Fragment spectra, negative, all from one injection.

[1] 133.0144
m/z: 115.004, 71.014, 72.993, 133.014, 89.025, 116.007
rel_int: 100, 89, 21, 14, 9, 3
annotation: C4H3O4- (H2O lost), C3H3O2- (CH2O3 lost), C2HO3- (C2H4O2 lost), precursor, C3H5O3- (CO2 lost), -
Call: Ion formula C4H5O5-; adduct and structure open. Likely class: Hydroxy acids and derivatives. CE 27.5.

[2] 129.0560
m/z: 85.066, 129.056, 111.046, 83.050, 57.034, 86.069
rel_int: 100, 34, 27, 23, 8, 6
annotation: C5H9O- (CO2 lost), precursor, C6H7O2- (H2O lost), C5H7O- (CH2O2 lost), C3H5O- (C3H4O2 lost), -
Call: Ion formula C6H9O3-; adduct and structure open. CE 27.5.

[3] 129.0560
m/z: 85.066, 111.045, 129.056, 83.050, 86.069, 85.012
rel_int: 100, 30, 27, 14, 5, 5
annotation: C5H9O- (CO2 lost), C6H7O2- (H2O lost), precursor, C5H7O- (CH2O2 lost), -, -
Call: Ion formula C6H9O3-; adduct and structure open. CE 27.5.

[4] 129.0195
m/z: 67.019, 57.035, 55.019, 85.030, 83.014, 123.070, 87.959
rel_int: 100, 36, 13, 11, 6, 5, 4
annotation: C4H3O- (CH2O3 lost), C3H5O- (C2O3 lost), C3H3O- (C2H2O3 lost), C4H5O2- (CO2 lost), C4H3O2- (CH2O2 lost), -, -
Call: Ion formula C5H5O4-; adduct and structure open. CE 27.5.

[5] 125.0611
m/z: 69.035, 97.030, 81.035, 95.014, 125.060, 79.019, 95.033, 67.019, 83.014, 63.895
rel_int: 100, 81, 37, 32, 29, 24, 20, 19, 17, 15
annotation: C4H5O- (C3H4O lost), C5H5O2- (C2H4 lost), C5H5O- (C2H4O lost), C5H3O2- (C2H6 lost), precursor, C5H3O- (C2H6O lost), -, C4H3O- (C3H6O lost), C4H3O2- (C3H6 lost), -
Call: C7H9O2-; most likely C7H10O2 as [M-H]-. No structure assigned. CE 27.5.
Candidates for C7H10O2 [M-H]-, with the chance of each: 2-(Ethoxymethyl)furan, CCOCc1ccco1, p=0.41; CCC1=C(O)C(=O)CC1, p=0.16; 1-Cyclohexene-1-carboxylic acid, O=C(O)C1=CCCCC1, p=0.11; 6-heptynoic acid, C#CCCCCC(=O)O, p=0.10; something else, p=0.22

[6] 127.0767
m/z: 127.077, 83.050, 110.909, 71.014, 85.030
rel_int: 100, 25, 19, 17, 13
annotation: precursor, C5H7O- (C2H4O lost), -, C3H3O2- (C4H8 lost), C4H5O2- (C3H6 lost)
Call: Ion formula C7H11O2-; adduct and structure open. CE 27.5.

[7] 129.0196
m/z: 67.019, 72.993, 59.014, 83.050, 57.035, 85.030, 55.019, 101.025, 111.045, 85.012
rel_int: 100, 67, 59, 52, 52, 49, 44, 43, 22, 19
annotation: C4H3O- (CH2O3 lost), C2HO3- (C3H4O lost), C2H3O2- (C3H2O2 lost), -, C3H5O- (C2O3 lost), C4H5O2- (CO2 lost), C3H3O- (C2H2O3 lost), C4H5O3- (CO lost), -, -
Call: Ion formula C5H5O4-; adduct and structure open. CE 27.5.

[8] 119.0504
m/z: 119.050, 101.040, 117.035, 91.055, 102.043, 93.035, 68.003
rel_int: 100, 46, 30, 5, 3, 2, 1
annotation: precursor, C8H5- (H2O lost), -, C7H7- (CO lost), -, C6H5O- (C2H2 lost), -
Call: C8H7O-; most likely C8H8O as [M-H]-. No structure assigned. CE 27.5.
Candidates for C8H8O [M-H]-, with the chance of each: Phenylacetaldehyde, O=CCc1ccccc1, p=0.38; Acetophenone, CC(=O)c1ccccc1, p=0.10; cyclooctatetraenol, OC1=CC=CC=CC=C1, p=0.07; something else, p=0.45

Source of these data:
Source given for the study: Lygodium japonicum
MS platform: Q Exactive
Title: Reference metabolome of Lygodium japonicum, several tissues, redundant spectra removed
